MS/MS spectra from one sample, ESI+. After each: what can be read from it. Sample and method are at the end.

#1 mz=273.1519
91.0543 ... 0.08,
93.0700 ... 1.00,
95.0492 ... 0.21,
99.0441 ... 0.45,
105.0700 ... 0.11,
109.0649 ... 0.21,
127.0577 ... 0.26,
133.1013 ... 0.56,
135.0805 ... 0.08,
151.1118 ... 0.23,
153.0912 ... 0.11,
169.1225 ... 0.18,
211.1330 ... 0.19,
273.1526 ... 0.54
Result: Ion formula probably C14H25O3S+. It comes off at 0.7 min.

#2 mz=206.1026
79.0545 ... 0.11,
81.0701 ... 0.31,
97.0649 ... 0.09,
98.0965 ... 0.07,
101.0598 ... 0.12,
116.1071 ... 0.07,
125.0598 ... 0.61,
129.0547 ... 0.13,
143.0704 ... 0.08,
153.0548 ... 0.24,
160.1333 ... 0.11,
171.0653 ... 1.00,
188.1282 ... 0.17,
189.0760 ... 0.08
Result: Fragments: 171.0653 C8H11O4+, 125.0598 C7H9O2+, 81.0701 C6H9+. Likely formula C8H12O5 ([M+NH4]+, ion C8H16NO5+). It comes off at 0.7 min.

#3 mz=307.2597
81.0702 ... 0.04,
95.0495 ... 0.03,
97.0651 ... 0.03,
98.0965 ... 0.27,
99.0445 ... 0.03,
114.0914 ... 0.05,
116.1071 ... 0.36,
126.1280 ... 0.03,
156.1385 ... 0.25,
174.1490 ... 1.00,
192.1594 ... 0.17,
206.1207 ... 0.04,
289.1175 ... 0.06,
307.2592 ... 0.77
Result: Main product ions: 174.1490 C9H20NO2+, 116.1071 C6H14NO+, 98.0965 C6H12N+. Likely formula C15H34N2O4 ([M+H]+, ion C15H35N2O4+). It comes off at 0.9 min.
Possible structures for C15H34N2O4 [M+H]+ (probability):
  CC(O)CN(CC(C)O)CC(C)N(CC(C)O)CC(C)O, p=48%
  something else, p=52%

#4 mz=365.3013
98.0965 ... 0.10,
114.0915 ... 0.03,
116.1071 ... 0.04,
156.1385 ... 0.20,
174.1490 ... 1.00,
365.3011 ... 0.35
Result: Likely formula C18H40N2O5 ([M+H]+, ion C18H41N2O5+). Likely class: Organonitrogen compounds. It comes off at 1.0 min.
Possible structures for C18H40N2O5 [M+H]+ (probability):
  CC(O)CN(CC(C)O)CC(C)OC(C)CN(CC(C)O)CC(C)O, p=42%
  CC(O)CN(CC(C)O)C(C)COCC(C)N(CC(C)O)CC(C)O (in silico), p=8%
  something else, p=50%

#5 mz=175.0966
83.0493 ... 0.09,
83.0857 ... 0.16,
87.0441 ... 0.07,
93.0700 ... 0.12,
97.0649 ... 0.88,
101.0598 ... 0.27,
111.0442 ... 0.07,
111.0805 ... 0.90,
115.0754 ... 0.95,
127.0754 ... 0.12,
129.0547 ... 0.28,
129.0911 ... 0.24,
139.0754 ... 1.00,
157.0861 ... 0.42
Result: Fragment formulas: 157.0861 C8H13O3+, 139.0754 C8H11O2+, 129.0547 C6H9O3+, 115.0754 C6H11O2+, 111.0805 C7H11O+, 97.0649 C6H9O+. Likely formula C8H14O4 ([M+H]+, ion C8H15O4+). It comes off at 1.2 min.

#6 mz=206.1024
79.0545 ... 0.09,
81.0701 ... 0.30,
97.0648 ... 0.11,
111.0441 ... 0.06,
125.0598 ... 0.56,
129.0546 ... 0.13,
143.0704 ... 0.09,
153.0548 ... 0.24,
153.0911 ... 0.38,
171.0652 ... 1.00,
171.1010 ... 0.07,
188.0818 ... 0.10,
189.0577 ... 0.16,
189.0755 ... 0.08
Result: Likely formula C8H12O5 ([M+NH4]+, ion C8H16NO5+). It comes off at 1.2 min.

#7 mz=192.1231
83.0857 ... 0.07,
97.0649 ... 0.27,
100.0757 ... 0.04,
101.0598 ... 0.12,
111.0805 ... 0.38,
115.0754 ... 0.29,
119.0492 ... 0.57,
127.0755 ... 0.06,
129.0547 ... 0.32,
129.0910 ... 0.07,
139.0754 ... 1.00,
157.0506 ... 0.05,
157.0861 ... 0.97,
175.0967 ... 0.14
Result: Likely formula C8H14O4 ([M+NH4]+, ion C8H18NO4+). It comes off at 1.3 min.

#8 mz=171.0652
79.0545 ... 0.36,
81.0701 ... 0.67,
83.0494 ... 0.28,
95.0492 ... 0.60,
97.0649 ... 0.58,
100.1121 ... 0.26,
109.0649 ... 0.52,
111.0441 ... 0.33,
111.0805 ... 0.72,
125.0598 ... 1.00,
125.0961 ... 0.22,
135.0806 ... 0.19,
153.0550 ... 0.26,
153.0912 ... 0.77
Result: Ion formula C8H11O4+; adduct and structure open. It comes off at 1.7 min.

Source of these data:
Source given for the study: environmental samples
MS platform: Q Exactive
Study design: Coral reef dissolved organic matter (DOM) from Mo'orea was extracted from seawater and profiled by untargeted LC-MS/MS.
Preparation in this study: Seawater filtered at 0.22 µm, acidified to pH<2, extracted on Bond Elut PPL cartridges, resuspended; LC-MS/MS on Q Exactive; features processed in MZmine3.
Material: seawater DOM (PPL extract)
Setting: coral reef, Mo'orea
Method: Q Exactive LC-MS/MS, PPL extract
Study: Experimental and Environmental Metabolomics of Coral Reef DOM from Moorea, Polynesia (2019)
